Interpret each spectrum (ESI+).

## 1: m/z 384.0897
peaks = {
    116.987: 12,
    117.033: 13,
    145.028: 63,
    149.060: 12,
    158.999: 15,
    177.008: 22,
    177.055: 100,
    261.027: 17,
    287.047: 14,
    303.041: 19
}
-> No confident match or formula. Eluted at 5.0 min.

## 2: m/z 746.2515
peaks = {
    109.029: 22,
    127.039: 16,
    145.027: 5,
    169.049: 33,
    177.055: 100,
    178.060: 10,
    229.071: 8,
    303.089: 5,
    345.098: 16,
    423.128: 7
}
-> Likely formula C32H40O19 ([M+NH4]+, ion C32H44NO19+). Class: Carboxylic acids and derivatives. Eluted at 5.1 min.

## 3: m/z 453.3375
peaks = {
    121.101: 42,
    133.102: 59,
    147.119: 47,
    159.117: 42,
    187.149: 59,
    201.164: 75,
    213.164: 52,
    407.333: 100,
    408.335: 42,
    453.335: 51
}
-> The ion is C30H45O3+. Eluted at 6.1 min.

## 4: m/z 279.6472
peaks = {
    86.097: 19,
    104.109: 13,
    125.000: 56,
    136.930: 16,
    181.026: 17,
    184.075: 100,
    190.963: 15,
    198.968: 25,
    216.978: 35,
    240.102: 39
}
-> Unassigned. Eluted at 6.7 min.

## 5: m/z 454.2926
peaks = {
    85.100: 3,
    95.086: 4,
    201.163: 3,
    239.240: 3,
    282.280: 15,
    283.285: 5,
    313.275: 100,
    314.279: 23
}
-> [M+H]+ of LPE 16:0, C21H44NO7P (rule-based lipid annotation). The spectrum gives chain length, not branching or attachment site. Eluted at 7.0 min.

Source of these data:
Source given for the study: food metagenome
Instrument: maXis
Method: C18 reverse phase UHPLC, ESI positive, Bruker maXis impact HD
Food category: food_source_plant
Extract: ethanol-water (19:1)
Material: Apricot_raw
Setting: solid material, frozen
Dataset: GFOP - Food - Beverage - Data set 1
